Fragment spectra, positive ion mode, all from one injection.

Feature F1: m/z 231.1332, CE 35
- vs (> 60 %): 112.075 [C6H10NO+ loss of C4H9NO3]
- s (25–60 %): 70.065 [C4H8N+ loss of C6H11NO4] / 172.096 [C8H14NO3+ loss of C2H5NO]
- m (5–25 %): 189.122 [C8H17N2O3+ loss of C2H2O] / 130.086 [C6H12NO2+ loss of C4H7NO2]
-> C10H19N2O4+; most likely C10H18N2O4 as [M+H]+. No structure assigned. Likely class: Carboxylic acids and derivatives. Retention 3.6 min.

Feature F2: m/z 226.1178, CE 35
- vs (> 60 %): 181.096 [C9H13N2O2+ loss of CH3NO] / 70.065 [C4H8N+ loss of C6H8N2O3] / 209.091 [C10H13N2O3+ loss of NH3]
- m (5–25 %): 84.044 [C4H6NO+ loss of C6H10N2O2] / 86.060 [C4H8NO+ loss of C6H8N2O2] / 114.054 [C5H8NO2+ loss of C5H8N2O] / 153.101 [C8H13N2O+ loss of C2H3NO2] / 68.049 [C4H6N+ loss of C6H10N2O3] / 125.071 [C6H9N2O+ loss of C4H7NO2]
- w (≤ 5 %): 56.952
-> The ion is C10H16N3O3+. Retention 3.9 min.

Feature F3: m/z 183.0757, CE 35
- vs (> 60 %): 98.060 [C5H8NO+ loss of C3H3NO2]
- s (25–60 %): 70.065 [C4H8N+ loss of C4H3NO3]
- m (5–25 %): 126.054 [C6H8NO2+ loss of C2H3NO]
-> The ion is C8H11N2O3+. Retention 3.9 min.

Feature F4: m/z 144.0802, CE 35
- vs (> 60 %): 144.080 [C10H10N+ precursor]
- m (5–25 %): 117.069 [C9H9+ loss of HCN] / 115.054 [C9H7+ loss of CH3N] / 117.057 [C8H7N+•] / 91.054 [C7H7+ loss of C3H3N]
- w (≤ 5 %): 70.065 / 84.080 / 95.049 / 103.054 [C8H7+ loss of C2H3N] / 127.054 [C10H7+ loss of NH3]
-> The ion is C10H10N+. Retention 3.9 min.

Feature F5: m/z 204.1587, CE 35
- vs (> 60 %): 204.159 [C10H22NO3+ precursor]
- m (5–25 %): 101.059 [C5H9O2+ loss of C5H13NO] / 55.054 [C4H7+ loss of C6H15NO3] / 60.081 [C3H10N+ loss of C7H12O3] / 73.064 [C4H9O+ loss of C6H13NO2] / 57.033 [C3H5O+ loss of C7H17NO2] / 80.921 / 105.904
-> The ion is C10H22NO3+. Retention 3.9 min.

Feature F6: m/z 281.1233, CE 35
- vs (> 60 %): 151.086 [C8H11N2O+ loss of C4H6N2O3] / 208.107 [C10H14N3O2+ loss of C2H3NO2] / 236.102 [C11H14N3O3+ loss of CH3NO]
- s (25–60 %): 139.086 [C7H11N2O+ loss of C5H6N2O3] / 70.065 [C4H8N+]
- m (5–25 %): 111.055 [C5H7N2O+ loss of C7H10N2O3] / 56.049 [C3H6N+] / 179.081 [C9H11N2O2+ loss of C3H6N2O2] / 167.081 [C8H11N2O2+ loss of C4H6N2O2] / 123.091 [C7H11N2+ loss of C5H6N2O4]
-> C12H17N4O4+; most likely C12H16N4O4 as [M+H]+. No structure assigned. Likely class: Carboxylic acids and derivatives. Retention 3.6 min.
Candidates for C12H16N4O4 [M+H]+, with the chance of each: O=C1CN(C2CCC2N2CC(=O)NC(=O)C2)CC(=O)N1: 0.13; not listed: 0.87

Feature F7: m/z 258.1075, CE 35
- vs (> 60 %): 114.054 [C5H8NO2+ loss of C5H8N2O3]
- s (25–60 %): 142.049 [C6H8NO3+ loss of C4H8N2O2]
- m (5–25 %): 68.049 [C4H6N+ loss of C6H10N2O5] / 86.060 [C4H8NO+ loss of C6H8N2O4] / 199.070 [C8H11N2O4+ loss of C2H5NO] / 171.076 [C7H11N2O3+ loss of C3H5NO2] / 216.097 [C8H14N3O4+ loss of C2H2O] / 58.065 [C3H8N+]
- w (≤ 5 %): 195.845 / 99.991
-> C10H16N3O5+; most likely C10H15N3O5 as [M+H]+. No structure assigned. Retention 4.0 min.

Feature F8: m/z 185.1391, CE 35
- vs (> 60 %): 70.065 [C4H8N+ loss of C4H9N3O]
- m (5–25 %): 112.086 [C5H10N3+ loss of C3H7NO] / 116.971 / 68.049 [C4H6N+ loss of C4H11N3O] / 117.979 / 185.139 [C8H17N4O+ precursor]
-> The ion is C8H17N4O+. Retention 4.0 min.

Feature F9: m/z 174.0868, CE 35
- vs (> 60 %): 60.055
- s (25–60 %): 115.038 [C5H7O3+ loss of CH5N3]
- m (5–25 %): 55.018 [C3H3O+ loss of C3H9N3O2] / 87.044 [C4H7O2+ loss of C2H5N3O] / 142.060 [C5H8N3O2+ loss of CH4O] / 160.902
-> C6H12N3O3+; most likely C6H11N3O3 as [M+H]+. No structure assigned. Retention 4.0 min.

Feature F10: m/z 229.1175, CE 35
- vs (> 60 %): 70.065 [C4H8N+ loss of C6H9NO4]
- s (25–60 %): 112.075 [C6H10NO+ loss of C4H7NO3]
- m (5–25 %): 140.070 [C7H10NO2+ loss of C3H7NO2]
-> C10H17N2O4+; most likely C10H16N2O4 as [M+H]+. No structure assigned. Likely class: Carboxylic acids and derivatives. Retention 3.7 min.
Candidates for C10H16N2O4 [M+H]+, with the chance of each: CC(=O)N1CCCC1C(=O)NC(C)C(=O)O (in silico): 0.11; not listed: 0.89

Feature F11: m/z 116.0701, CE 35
- vs (> 60 %): 116.070 [C5H10NO2+ precursor] / 55.018 [C3H3O+ loss of C2H7NO] / 70.065 [C4H8N+ loss of CH2O2]
- s (25–60 %): 98.060 [C5H8NO+ loss of H2O]
- m (5–25 %): 55.054 [C4H7+ loss of CH3NO2]
-> The ion is C5H10NO2+. Retention 3.7 min.

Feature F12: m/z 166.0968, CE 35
- vs (> 60 %): 70.065 [C4H8N+ loss of C4H4N2O]
- m (5–25 %): 69.044 [C3H5N2+ loss of C5H7NO] / 124.086 [C6H10N3+ loss of C2H2O] / 166.097 [C8H12N3O+ precursor] / 120.080 / 52.935 / 95.060 [C5H7N2+ loss of C3H5NO] / 92.963
-> The ion is C8H12N3O+. Retention 3.8 min.

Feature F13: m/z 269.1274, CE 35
- vs (> 60 %): 269.127 [C16H17N2O2+ precursor] / 223.122 [C15H15N2+ loss of CH2O2]
- s (25–60 %): 251.117 [C16H15N2O+ loss of H2O]
- m (5–25 %): 182.083 [C12H10N2+•] / 209.106 [C14H13N2+ loss of C2H4O2] / 181.075 [C12H9N2+ loss of C4H8O2]
- w (≤ 5 %): 195.091 [C13H11N2+ loss of C3H6O2]
-> C16H17N2O2+; most likely C16H16N2O2 as [M+H]+. No structure assigned. Retention 3.6 min.
Candidates for C16H16N2O2 [M+H]+, with the chance of each: O=C(O)CCCCc1nccc2c1[nH]c1ccccc12 (in silico): 0.12; CC(CC(=O)O)Cc1nccc2c1[nH]c1ccccc12 (in silico): 0.06; not listed: 0.82

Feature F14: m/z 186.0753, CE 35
- vs (> 60 %): 84.044 [C4H6NO+ loss of C4H6O3]
- s (25–60 %): 126.054 [C6H8NO2+ loss of C2H4O2]
- m (5–25 %): 70.065 [C4H8N+ loss of C4H4O4] / 61.028 [C2H5O2+ loss of C6H7NO2]
- w (≤ 5 %): 97.028 [C5H5O2+ loss of C3H7NO2] / 78.015 / 186.075 [C8H12NO4+ precursor] / 169.146 / 80.929
-> The ion is C8H12NO4+. Retention 3.6 min.

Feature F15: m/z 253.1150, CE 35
- vs (> 60 %): 253.115 [C10H18N2NaO4+ precursor]
- m (5–25 %): 98.984
- w (≤ 5 %): 194.078 [C8H13NNaO3+ loss of C2H5NO] / 65.968
-> The ion is C10H18N2NaO4+. Retention 3.7 min.

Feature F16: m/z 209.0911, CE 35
- vs (> 60 %): 70.065 [C4H8N+ loss of C6H5NO3]
- s (25–60 %): 84.044 [C4H6NO+ loss of C6H7NO2] / 181.096 [C9H13N2O2+ loss of CO]
- m (5–25 %): 125.070 [C6H9N2O+ loss of C4H4O2] / 209.091 [C10H13N2O3+ precursor] / 59.088
- w (≤ 5 %): 85.930
-> The ion is C10H13N2O3+. Likely class: Carboxylic acids and derivatives. Retention 3.9 min.

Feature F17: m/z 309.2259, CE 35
- vs (> 60 %): 59.049 [C3H7O+]
- s (25–60 %): 282.885 / 71.049 [C4H7O+] / 62.953
-> The ion is C15H33O6+. Retention 3.6 min.
Candidates for C15H32O6 [M+H]+, with the chance of each: PPG (5), CC(O)COC(C)COC(C)COC(C)COC(C)CO: 0.49; 1,2,3-Tris((1-ethoxy)ethoxy)propane, CCOC(C)OCC(COC(C)OCC)OC(C)OCC: 0.17; CC(O)COCC(C)OC(C)COCC(C)OC(C)CO: 0.04; CC(O)COC(C)COCC(C)OCC(C)OCC(C)O: 0.03; not listed: 0.27

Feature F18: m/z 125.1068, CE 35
- vs (> 60 %): 125.107 [C7H13N2+ precursor]
- m (5–25 %): 97.075 [C5H9N2+ loss of C2H4]
- w (≤ 5 %): 68.049 [C4H6N+ loss of C3H7N] / 107.060 / 70.065 [C4H8N+ loss of C3H5N]
-> The ion is C7H13N2+. Retention 3.9 min.

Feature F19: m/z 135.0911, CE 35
- vs (> 60 %): 135.091 [C8H11N2+ precursor] / 91.054 [C7H7+ loss of CH4N2]
- m (5–25 %): 118.065 [C8H8N+ loss of NH3] / 107.060 [C6H7N2+ loss of C2H4]
- w (≤ 5 %): 108.002 / 54.072 / 100.001 / 130.867 / 54.930
-> C8H11N2+; most likely C8H10N2 as [M+H]+. No structure assigned. Likely class: Benzene and substituted derivatives. Retention 3.8 min.
Candidates for C8H10N2 [M+H]+, with the chance of each: Benzeneethanimidamide, N=C(N)Cc1ccccc1: 0.46; not listed: 0.54

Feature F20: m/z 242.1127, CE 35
- vs (> 60 %): 139.086 [C7H11N2O+ loss of C3H5NO3]
- s (25–60 %): 111.091 [C6H11N2+ loss of C4H5NO4]
- m (5–25 %): 114.054 [C5H8NO2+ loss of C5H8N2O2] / 84.080 [C5H10N+ loss of C5H6N2O4] / 125.070 [C6H9N2O+ loss of C4H7NO3] / 167.081 [C8H11N2O2+ loss of C2H5NO2] / 70.065 [C4H8N+ loss of C6H8N2O4] / 129.906 / 158.924 / 209.055
-> C10H16N3O4+; most likely C10H15N3O4 as [M+H]+. No structure assigned. Likely class: Carboxylic acids and derivatives. Retention 3.8 min.

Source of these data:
Organism or sample type: Homo sapiens
MS platform: Obitrap ID-X Tribrid
Study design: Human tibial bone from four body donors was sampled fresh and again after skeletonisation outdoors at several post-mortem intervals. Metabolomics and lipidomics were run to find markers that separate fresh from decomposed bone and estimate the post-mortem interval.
This injection: clinical group: deceased body donor; decomposition stage: Skeletonised; method: HILIC, positive ESI, metabolomics; material: tibial bone; time: 790 days post-mortem
Data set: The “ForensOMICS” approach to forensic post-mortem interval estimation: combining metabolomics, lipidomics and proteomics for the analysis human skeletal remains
